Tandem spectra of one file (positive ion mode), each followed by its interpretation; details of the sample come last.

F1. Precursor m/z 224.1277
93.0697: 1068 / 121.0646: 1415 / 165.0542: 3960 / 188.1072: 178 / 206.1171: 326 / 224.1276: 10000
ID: Ion formula C12H18NO3+; adduct and structure open. (p = 1.00). tR 90 s.
Peak assignments: 93.0697 C7H9+ | 121.0646 C8H9O+ | 165.0542 C9H9O3+ (C3H9N lost) | 188.1072 C12H14NO+ (2 H2O lost) | 206.1171 C12H16NO2+ (H2O lost) | 224.1276 precursor

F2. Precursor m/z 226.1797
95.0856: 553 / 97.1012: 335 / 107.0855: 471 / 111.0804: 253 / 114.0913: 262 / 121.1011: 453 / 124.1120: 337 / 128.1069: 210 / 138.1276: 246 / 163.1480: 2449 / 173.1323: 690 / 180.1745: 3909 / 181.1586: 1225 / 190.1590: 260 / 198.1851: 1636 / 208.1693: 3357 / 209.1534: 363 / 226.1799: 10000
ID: Ion formula C13H24NO2+; adduct and structure open. (p = 1.00). tR 243 s.
Peak assignments: 95.0856 C7H11+ | 97.1012 C7H13+ | 107.0855 C8H11+ | 111.0804 C7H11O+ | 114.0913 C6H12NO+ | 121.1011 C9H13+ | 124.1120 C8H14N+ | 128.1069 C7H14NO+ (C6H10O lost) | 138.1276 C9H16N+ (C4H8O2 lost) | 163.1480 C12H19+ (CH5NO2 lost) | 173.1323 C13H17+ (2 H2O + NH3 lost) | 180.1745 C12H22N+ (CH2O2 lost) | 181.1586 C12H21O+ (CH3NO lost) | 190.1590 C13H20N+ (2 H2O lost) | 198.1851 C12H24NO+ (CO lost) | 208.1693 C13H22NO+ (H2O lost) | 209.1534 C13H21O2+ (NH3 lost) | 226.1799 precursor

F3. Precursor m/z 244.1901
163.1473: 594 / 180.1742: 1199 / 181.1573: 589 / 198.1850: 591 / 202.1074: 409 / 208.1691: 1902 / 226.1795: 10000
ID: C13H26NO3+; most likely C13H25NO3 as [M+H]+. No structure assigned. (p = 0.95). tR 244 s.
Peak assignments: 163.1473 C12H19+ (CH7NO3 lost) | 180.1742 C12H22N+ (CH2O2 + H2O lost) | 198.1850 C12H24NO+ (CH2O2 lost) | 208.1691 C13H22NO+ (2 H2O lost) | 226.1795 C13H24NO2+ (H2O lost)
Possible structures for C13H25NO3 [M+H]+ (probability): 13-amino-13-oxotridecanoic acid, NC(=O)CCCCCCCCCCCC(=O)O (in silico), p=8% | N-Undecanoylglycine, CCCCCCCCCCC(=O)NCC(=O)O, p=5% | NCCCC(=O)CCCCCCCCC(=O)O (in silico), p=4% | something else, p=83%

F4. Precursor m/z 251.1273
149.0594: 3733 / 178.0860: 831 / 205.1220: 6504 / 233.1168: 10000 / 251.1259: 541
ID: C14H19O4+; most likely C14H18O4 as [M+H]+. No structure assigned. Likely class: Organooxygen compounds. (p = 0.99). tR 252 s.
Peak assignments: 149.0594 C9H9O2+ | 205.1220 C13H17O2+ (CH2O2 lost) | 233.1168 C14H17O3+ (H2O lost) | 251.1259 precursor
Possible structures for C14H18O4 [M+H]+ (probability): 5-(4-ethoxyphenyl)-3-methyl-5-oxopentanoic acid, CCOc1ccc(C(=O)CC(C)CC(=O)O)cc1, p=22% | 6-(4-ethoxyphenyl)-6-oxohexanoic acid, CCOc1ccc(C(=O)CCCCC(=O)O)cc1, p=17% | something else, p=61%

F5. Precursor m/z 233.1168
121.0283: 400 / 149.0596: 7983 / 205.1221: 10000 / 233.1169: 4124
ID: Ion formula C14H17O3+; adduct and structure open. Likely class: Organooxygen compounds. (p = 1.00). tR 253 s.
Peak assignments: 121.0283 C7H5O2+ | 149.0596 C9H9O2+ (C5H8O lost) | 205.1221 C13H17O2+ (CO lost) | 233.1169 precursor

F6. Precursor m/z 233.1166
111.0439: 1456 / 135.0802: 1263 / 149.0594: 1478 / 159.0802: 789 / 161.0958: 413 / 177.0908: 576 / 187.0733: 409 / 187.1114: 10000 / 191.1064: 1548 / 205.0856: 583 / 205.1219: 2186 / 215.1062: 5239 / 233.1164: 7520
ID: C14H17O3+; most likely C14H16O3 as [M+H]+. No structure assigned. (p = 0.70). tR 359 s.
Peak assignments: 111.0439 C6H7O2+ | 135.0802 C9H11O+ (C5H6O2 lost) | 149.0594 C9H9O2+ (C5H8O lost) | 159.0802 C11H11O+ (C3H6O2 lost) | 161.0958 C11H13O+ (C3H4O2 lost) | 177.0908 C11H13O2+ (C3H4O lost) | 187.1114 C13H15O+ (CH2O2 lost) | 191.1064 C12H15O2+ (C2H2O lost) | 205.0856 C12H13O3+ (C2H4 lost) | 205.1219 C13H17O2+ (CO lost) | 215.1062 C14H15O2+ (H2O lost) | 233.1164 precursor

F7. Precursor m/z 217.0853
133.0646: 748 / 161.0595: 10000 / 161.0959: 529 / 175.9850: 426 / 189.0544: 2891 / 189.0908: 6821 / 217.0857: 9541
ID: Ion formula C13H13O3+; adduct and structure open. (p = 1.00). tR 373 s.
Peak assignments: 133.0646 C9H9O+ (C4H4O2 lost) | 161.0595 C10H9O2+ (C3H4O lost) | 161.0959 C11H13O+ (C2O2 lost) | 189.0544 C11H9O3+ (C2H4 lost) | 189.0908 C12H13O2+ (CO lost) | 217.0857 precursor

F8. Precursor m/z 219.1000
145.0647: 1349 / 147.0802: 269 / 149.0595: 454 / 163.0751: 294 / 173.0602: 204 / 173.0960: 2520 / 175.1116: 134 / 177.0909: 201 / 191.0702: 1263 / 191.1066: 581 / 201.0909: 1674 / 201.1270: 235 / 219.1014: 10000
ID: Ion formula C13H15O3+; adduct and structure open. (p = 1.00). tR 401 s.
Peak assignments: 145.0647 C10H9O+ (C3H6O2 lost) | 147.0802 C10H11O+ (C3H4O2 lost) | 149.0595 C9H9O2+ (C4H6O lost) | 163.0751 C10H11O2+ (C3H4O lost) | 173.0602 C11H9O2+ (C2H6O lost) | 173.0960 C12H13O+ (CH2O2 lost) | 175.1116 C12H15O+ (CO2 lost) | 177.0909 C11H13O2+ (C2H2O lost) | 191.0702 C11H11O3+ (C2H4 lost) | 191.1066 C12H15O2+ (CO lost) | 201.0909 C13H13O2+ (H2O lost) | 219.1014 precursor

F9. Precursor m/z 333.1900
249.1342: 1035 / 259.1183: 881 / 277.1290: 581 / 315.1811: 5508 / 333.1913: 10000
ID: C17H25N4O3+; most likely C17H24N4O3 as [M+H]+. No structure assigned. (p = 0.99). tR 404 s.
Peak assignments: 249.1342 C12H17N4O2+ (C5H8O lost) | 259.1183 C13H15N4O2+ (C4H10O lost) | 277.1290 C13H17N4O3+ (C4H8 lost) | 315.1811 C17H23N4O2+ (H2O lost) | 333.1913 precursor
Possible structures for C17H24N4O3 [M+H]+ (probability): CN(C)c1cc2c(cc1NC(=O)C(C)(C)C)n(C)c(=O)c(=O)n2C, p=13% | CC(C)c1cnc2c(c1NC(=O)C(C)(C)C)c(=O)n(C)c(=O)n2C, p=7% | CCCc1cnc2c(c1NC(=O)C(C)(C)C)c(=O)n(C)c(=O)n2C, p=5% | something else, p=75%

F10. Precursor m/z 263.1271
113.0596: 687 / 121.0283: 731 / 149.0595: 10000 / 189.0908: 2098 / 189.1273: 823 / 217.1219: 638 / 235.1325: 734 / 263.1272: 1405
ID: Ion formula C15H19O4+; adduct and structure open. (p = 1.00). tR 437 s.
Peak assignments: 113.0596 C6H9O2+ | 121.0283 C7H5O2+ | 149.0595 C9H9O2+ | 189.0908 C12H13O2+ (C3H6O2 lost) | 189.1273 C13H17O+ (C2H2O3 lost) | 217.1219 C14H17O2+ (CH2O2 lost) | 235.1325 C14H19O3+ (CO lost) | 263.1272 precursor

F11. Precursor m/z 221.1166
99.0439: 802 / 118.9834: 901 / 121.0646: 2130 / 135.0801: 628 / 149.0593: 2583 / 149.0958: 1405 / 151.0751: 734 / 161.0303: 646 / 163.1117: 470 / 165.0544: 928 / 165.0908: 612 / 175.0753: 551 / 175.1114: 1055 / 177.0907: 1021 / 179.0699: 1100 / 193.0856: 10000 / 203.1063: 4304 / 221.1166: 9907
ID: Ion formula C13H17O3+; adduct and structure open. (p = 1.00). tR 452 s.
Peak assignments: 99.0439 C5H7O2+ | 121.0646 C8H9O+ | 135.0801 C9H11O+ (C4H6O2 lost) | 149.0593 C9H9O2+ (C4H8O lost) | 149.0958 C10H13O+ (C3H4O2 lost) | 151.0751 C9H11O2+ (C4H6O lost) | 163.1117 C11H15O+ (C2H2O2 lost) | 165.0544 C9H9O3+ (C4H8 lost) | 165.0908 C10H13O2+ (C3H4O lost) | 175.0753 C11H11O2+ (C2H6O lost) | 175.1114 C12H15O+ (CH2O2 lost) | 177.0907 C11H13O2+ (C2H4O lost) | 179.0699 C10H11O3+ (C3H6 lost) | 193.0856 C11H13O3+ (C2H4 lost) | 203.1063 C13H15O2+ (H2O lost) | 221.1166 precursor

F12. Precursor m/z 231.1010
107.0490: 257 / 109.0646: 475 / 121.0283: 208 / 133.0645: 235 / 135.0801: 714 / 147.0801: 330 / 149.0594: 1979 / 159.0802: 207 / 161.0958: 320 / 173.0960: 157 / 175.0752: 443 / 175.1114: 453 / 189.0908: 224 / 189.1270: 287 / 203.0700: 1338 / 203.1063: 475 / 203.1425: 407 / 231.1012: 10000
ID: Ion formula C14H15O3+; adduct and structure open. (p = 1.00). tR 459 s.
Peak assignments: 107.0490 C7H7O+ | 109.0646 C7H9O+ | 121.0283 C7H5O2+ | 133.0645 C9H9O+ (C5H6O2 lost) | 135.0801 C9H11O+ (C5H4O2 lost) | 147.0801 C10H11O+ (C4H4O2 lost) | 149.0594 C9H9O2+ (C5H6O lost) | 159.0802 C11H11O+ (C3H4O2 lost) | 161.0958 C11H13O+ (C3H2O2 lost) | 173.0960 C12H13O+ (C2H2O2 lost) | 175.0752 C11H11O2+ (C3H4O lost) | 175.1114 C12H15O+ (C2O2 lost) | 189.0908 C12H13O2+ (C2H2O lost) | 203.0700 C12H11O3+ (C2H4 lost) | 203.1063 C13H15O2+ (CO lost) | 231.1012 precursor

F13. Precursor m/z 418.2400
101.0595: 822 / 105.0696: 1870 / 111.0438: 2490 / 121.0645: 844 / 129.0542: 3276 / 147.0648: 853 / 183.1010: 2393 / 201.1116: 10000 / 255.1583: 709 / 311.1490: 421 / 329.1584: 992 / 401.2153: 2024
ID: Tentative: (AA-BD)2 cylic (C20H32O8, [M+NH4]+), O=C1CCCCC(=O)OCCCCOC(=O)CCCCC(=O)OCCCCO1, or a close isomer. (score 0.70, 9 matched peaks). tR 467 s.
Peak assignments: 101.0595 C5H9O2+ | 111.0438 C6H7O2+ | 129.0542 C6H9O3+ | 147.0648 C6H11O4+ | 183.1010 C10H15O3+ | 201.1116 C10H17O4+ | 255.1583 C14H23O4+ | 401.2153 C20H33O8+ (NH3 lost)

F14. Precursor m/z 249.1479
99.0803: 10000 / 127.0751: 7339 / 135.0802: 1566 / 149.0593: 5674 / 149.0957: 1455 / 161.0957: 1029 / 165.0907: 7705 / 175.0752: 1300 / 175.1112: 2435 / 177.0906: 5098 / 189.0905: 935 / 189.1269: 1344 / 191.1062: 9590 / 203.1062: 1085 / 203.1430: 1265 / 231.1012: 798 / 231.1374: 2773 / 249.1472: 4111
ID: Ion formula C15H21O3+; adduct and structure open. (p = 0.99). tR 468 s.
Peak assignments: 99.0803 C6H11O+ | 127.0751 C7H11O2+ | 135.0802 C9H11O+ | 149.0593 C9H9O2+ | 149.0957 C10H13O+ | 161.0957 C11H13O+ (C4H8O2 lost) | 165.0907 C10H13O2+ (C5H8O lost) | 175.0752 C11H11O2+ (C4H10O lost) | 175.1112 C12H15O+ (C3H6O2 lost) | 177.0906 C11H13O2+ (C4H8O lost) | 189.0905 C12H13O2+ (C3H8O lost) | 189.1269 C13H17O+ (C2H4O2 lost) | 191.1062 C12H15O2+ (C3H6O lost) | 203.1062 C13H15O2+ (C2H6O lost) | 203.1430 C14H19O+ (CH2O2 lost) | 231.1374 C15H19O2+ (H2O lost) | 249.1472 precursor

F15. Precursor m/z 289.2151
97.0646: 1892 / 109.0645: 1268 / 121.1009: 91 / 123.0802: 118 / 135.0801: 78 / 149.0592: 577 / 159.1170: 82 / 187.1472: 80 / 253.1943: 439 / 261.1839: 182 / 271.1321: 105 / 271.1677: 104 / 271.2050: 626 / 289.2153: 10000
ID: C19H28O2, [M+H]+: Testosterone or an isomer (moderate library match). CC12CCC(=O)C=C1CCC1C2CCC2(C)C(O)CCC12. tR 474 s.
Peak assignments: 97.0646 C6H9O+ | 109.0645 C7H9O+ | 121.1009 C9H13+ | 123.0802 C8H11O+ | 159.1170 C12H15+ | 187.1472 C14H19+ | 253.1943 C19H25+ (2 H2O lost) | 271.2050 C19H27O+ (H2O lost) | 289.2153 precursor

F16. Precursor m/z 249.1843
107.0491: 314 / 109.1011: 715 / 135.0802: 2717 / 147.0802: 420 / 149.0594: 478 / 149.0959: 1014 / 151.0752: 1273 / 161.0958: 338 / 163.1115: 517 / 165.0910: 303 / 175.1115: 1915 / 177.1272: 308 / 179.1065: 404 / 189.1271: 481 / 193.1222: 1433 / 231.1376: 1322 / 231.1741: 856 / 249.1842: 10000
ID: Ion formula C16H25O2+; adduct and structure open. (p = 1.00). tR 583 s.
Peak assignments: 107.0491 C7H7O+ | 109.1011 C8H13+ | 135.0802 C9H11O+ | 147.0802 C10H11O+ | 149.0594 C9H9O2+ | 149.0959 C10H13O+ | 151.0752 C9H11O2+ (C7H14 lost) | 161.0958 C11H13O+ (C5H12O lost) | 163.1115 C11H15O+ (C5H10O lost) | 165.0910 C10H13O2+ (C6H12 lost) | 175.1115 C12H15O+ (C4H10O lost) | 177.1272 C12H17O+ (C4H8O lost) | 179.1065 C11H15O2+ (C5H10 lost) | 189.1271 C13H17O+ (C3H8O lost) | 193.1222 C12H17O2+ (C4H8 lost) | 231.1741 C16H23O+ (H2O lost) | 249.1842 precursor

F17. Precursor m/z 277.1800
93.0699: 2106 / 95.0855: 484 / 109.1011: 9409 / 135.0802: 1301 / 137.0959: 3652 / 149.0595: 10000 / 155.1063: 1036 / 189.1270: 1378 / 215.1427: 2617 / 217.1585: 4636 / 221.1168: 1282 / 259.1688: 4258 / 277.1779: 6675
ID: C17H25O3+; most likely C17H24O3 as [M+H]+. No structure assigned. (p = 0.97). tR 584 s.
Peak assignments: 93.0699 C7H9+ | 95.0855 C7H11+ | 109.1011 C8H13+ | 135.0802 C9H11O+ | 137.0959 C9H13O+ | 149.0595 C9H9O2+ | 155.1063 C9H15O2+ | 189.1270 C13H17O+ (C4H8O2 lost) | 215.1427 C15H19O+ (C2H6O2 lost) | 217.1585 C15H21O+ (C2H4O2 lost) | 221.1168 C13H17O3+ (C4H8 lost) | 259.1688 C17H23O2+ (H2O lost) | 277.1779 precursor

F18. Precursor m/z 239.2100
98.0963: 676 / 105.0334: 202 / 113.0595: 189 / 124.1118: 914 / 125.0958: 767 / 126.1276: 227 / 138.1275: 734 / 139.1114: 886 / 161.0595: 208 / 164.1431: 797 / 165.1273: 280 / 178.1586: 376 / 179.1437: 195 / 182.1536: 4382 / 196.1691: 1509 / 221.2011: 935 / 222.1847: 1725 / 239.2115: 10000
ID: Ion formula C14H27N2O+; adduct and structure open. (p = 0.95). tR 596 s.
Peak assignments: 98.0963 C6H12N+ | 105.0334 C7H5O+ | 124.1118 C8H14N+ | 125.0958 C8H13O+ | 126.1276 C8H16N+ | 138.1275 C9H16N+ | 139.1114 C9H15O+ | 164.1431 C11H18N+ (C3H9NO lost) | 165.1273 C11H17O+ (C3H10N2 lost) | 178.1586 C12H20N+ (C2H7NO lost) | 179.1437 C12H19O+ (C2H8N2 lost) | 182.1536 C11H20NO+ (C3H7N lost) | 196.1691 C12H22NO+ (C2H5N lost) | 221.2011 C14H25N2+ (H2O lost) | 222.1847 C14H24NO+ (NH3 lost) | 239.2115 precursor

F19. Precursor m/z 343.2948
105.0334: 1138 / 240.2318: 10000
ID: Ion formula C19H39N2O3+; adduct and structure open. Likely class: Carboxylic acids and derivatives. (p = 1.00). tR 602 s.
Peak assignments: 105.0334 C7H5O+ | 240.2318 C15H30NO+

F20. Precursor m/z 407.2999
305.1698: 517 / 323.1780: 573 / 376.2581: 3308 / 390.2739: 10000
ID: Best ion formula, uncertain: C22H39N4O3+. (p = 0.63). tR 604 s.
Peak assignments: 376.2581 C21H34N3O3+ (CH5N lost) | 390.2739 C22H36N3O3+ (NH3 lost)

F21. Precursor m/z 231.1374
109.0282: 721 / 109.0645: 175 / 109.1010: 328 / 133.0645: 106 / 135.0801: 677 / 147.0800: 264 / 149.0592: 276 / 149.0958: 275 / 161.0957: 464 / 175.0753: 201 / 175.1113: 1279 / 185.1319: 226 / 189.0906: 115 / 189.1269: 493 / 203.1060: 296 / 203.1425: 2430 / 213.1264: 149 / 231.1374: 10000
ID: Ion formula C15H19O2+; adduct and structure open. (p = 1.00). tR 606 s.
Peak assignments: 109.0282 C6H5O2+ | 109.0645 C7H9O+ | 109.1010 C8H13+ | 133.0645 C9H9O+ (C6H10O lost) | 135.0801 C9H11O+ (C6H8O lost) | 147.0800 C10H11O+ (C5H8O lost) | 149.0592 C9H9O2+ (C6H10 lost) | 149.0958 C10H13O+ (C5H6O lost) | 161.0957 C11H13O+ (C4H6O lost) | 175.0753 C11H11O2+ (C4H8 lost) | 175.1113 C12H15O+ (C3H4O lost) | 185.1319 C14H17+ (CH2O2 lost) | 189.0906 C12H13O2+ (C3H6 lost) | 189.1269 C13H17O+ (C2H2O lost) | 203.1060 C13H15O2+ (C2H4 lost) | 203.1425 C14H19O+ (CO lost) | 213.1264 C15H17O+ (H2O lost) | 231.1374 precursor

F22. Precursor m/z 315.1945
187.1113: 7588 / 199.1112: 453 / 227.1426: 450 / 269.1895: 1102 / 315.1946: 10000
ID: Putatively 1,4a-dimethyl-9-oxo-7-propan-2-yl-3,4,10,10a-tetrahydro-2H-phenanthrene-1-carboxylic acid (C20H26O3, [M+H]+): CC(C)c1ccc2c(c1)C(=O)CC1C(C)(C(=O)O)CCCC21C. (Lipids and lipid-like molecules / Prenol lipids). tR 640 s.
Peak assignments: 187.1113 C13H15O+ | 199.1112 C14H15O+ | 227.1426 C16H19O+ (C4H8O2 lost) | 269.1895 C19H25O+ (CH2O2 lost) | 315.1946 precursor

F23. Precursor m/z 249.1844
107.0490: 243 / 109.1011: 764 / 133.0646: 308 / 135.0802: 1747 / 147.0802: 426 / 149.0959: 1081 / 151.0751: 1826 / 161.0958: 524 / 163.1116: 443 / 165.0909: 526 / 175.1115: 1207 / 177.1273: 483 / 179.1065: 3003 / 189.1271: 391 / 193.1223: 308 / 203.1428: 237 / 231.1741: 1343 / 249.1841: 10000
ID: C16H25O2+; most likely C16H24O2 as [M+H]+. No structure assigned. (p = 0.97). tR 645 s.
Peak assignments: 107.0490 C7H7O+ | 109.1011 C8H13+ | 133.0646 C9H9O+ | 135.0802 C9H11O+ | 147.0802 C10H11O+ | 149.0959 C10H13O+ | 151.0751 C9H11O2+ (C7H14 lost) | 161.0958 C11H13O+ (C5H12O lost) | 163.1116 C11H15O+ (C5H10O lost) | 165.0909 C10H13O2+ (C6H12 lost) | 175.1115 C12H15O+ (C4H10O lost) | 177.1273 C12H17O+ (C4H8O lost) | 179.1065 C11H15O2+ (C5H10 lost) | 189.1271 C13H17O+ (C3H8O lost) | 193.1223 C12H17O2+ (C4H8 lost) | 203.1428 C14H19O+ (C2H6O lost) | 231.1741 C16H23O+ (H2O lost) | 249.1841 precursor

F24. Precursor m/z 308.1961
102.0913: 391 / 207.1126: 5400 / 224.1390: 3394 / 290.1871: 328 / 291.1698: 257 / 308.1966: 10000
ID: C16H26N3O3+; most likely C16H25N3O3 as [M+H]+. No structure assigned. (p = 0.98). tR 663 s.
Peak assignments: 102.0913 C5H12NO+ | 207.1126 C11H15N2O2+ | 224.1390 C11H18N3O2+ (C5H8O lost) | 290.1871 C16H24N3O2+ (H2O lost) | 291.1698 C16H23N2O3+ (NH3 lost) | 308.1966 precursor

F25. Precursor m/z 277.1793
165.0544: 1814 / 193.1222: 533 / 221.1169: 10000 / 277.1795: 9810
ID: Ion formula C17H25O3+; adduct and structure open. (p = 1.00). tR 676 s.
Peak assignments: 165.0544 C9H9O3+ | 193.1222 C12H17O2+ (C5H8O lost) | 221.1169 C13H17O3+ (C4H8 lost) | 277.1795 precursor

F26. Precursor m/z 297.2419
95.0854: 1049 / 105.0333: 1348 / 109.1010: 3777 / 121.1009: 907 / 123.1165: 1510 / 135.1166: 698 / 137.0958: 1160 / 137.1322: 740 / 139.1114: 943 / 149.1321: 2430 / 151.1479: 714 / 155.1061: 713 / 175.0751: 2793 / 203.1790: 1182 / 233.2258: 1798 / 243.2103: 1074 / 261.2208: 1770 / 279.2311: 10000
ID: Ion formula C18H33O3+; adduct and structure open. (p = 1.00). tR 687 s.
Peak assignments: 95.0854 C7H11+ | 105.0333 C7H5O+ | 109.1010 C8H13+ | 121.1009 C9H13+ | 123.1165 C9H15+ | 135.1166 C10H15+ | 137.0958 C9H13O+ | 137.1322 C10H17+ | 139.1114 C9H15O+ | 149.1321 C11H17+ | 151.1479 C11H19+ | 155.1061 C9H15O2+ | 203.1790 C15H23+ (C3H10O3 lost) | 233.2258 C17H29+ (CH2O2 + H2O lost) | 243.2103 C18H27+ (3 H2O lost) | 261.2208 C18H29O+ (2 H2O lost) | 279.2311 C18H31O2+ (H2O lost)

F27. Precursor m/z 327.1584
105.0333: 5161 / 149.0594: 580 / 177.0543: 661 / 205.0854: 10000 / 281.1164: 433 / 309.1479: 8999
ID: Ion formula C20H23O4+; adduct and structure open. Likely class: Organooxygen compounds. (p = 1.00). tR 690 s.
Peak assignments: 105.0333 C7H5O+ | 149.0594 C9H9O2+ | 177.0543 C10H9O3+ | 205.0854 C12H13O3+ | 281.1164 C18H17O3+ (C2H6O lost) | 309.1479 C20H21O3+ (H2O lost)

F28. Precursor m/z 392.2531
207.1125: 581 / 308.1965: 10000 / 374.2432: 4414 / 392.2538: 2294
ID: Ion formula C21H34N3O4+; adduct and structure open. Likely class: Benzene and substituted derivatives. (p = 1.00). tR 694 s.
Peak assignments: 207.1125 C11H15N2O2+ | 308.1965 C16H26N3O3+ (C5H8O lost) | 374.2432 C21H32N3O3+ (H2O lost) | 392.2538 precursor

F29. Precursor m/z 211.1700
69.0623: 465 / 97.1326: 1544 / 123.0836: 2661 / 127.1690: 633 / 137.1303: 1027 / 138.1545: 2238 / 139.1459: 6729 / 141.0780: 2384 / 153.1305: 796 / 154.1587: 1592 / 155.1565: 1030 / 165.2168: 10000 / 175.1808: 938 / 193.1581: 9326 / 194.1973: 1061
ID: Unassigned. tR 708 s.

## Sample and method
Sample origin: Homo sapiens
Instrument: LTQ Orbitrap Velos
Sample metadata: method: lipidomics, positive mode, LTQ Orbitrap Velos, HSS T3 column; material: primary human airway epithelial cells; extract: MPLEx chloroform/methanol, organic phase; time: 0 h; treatment: icMERS-CoV infection
Title: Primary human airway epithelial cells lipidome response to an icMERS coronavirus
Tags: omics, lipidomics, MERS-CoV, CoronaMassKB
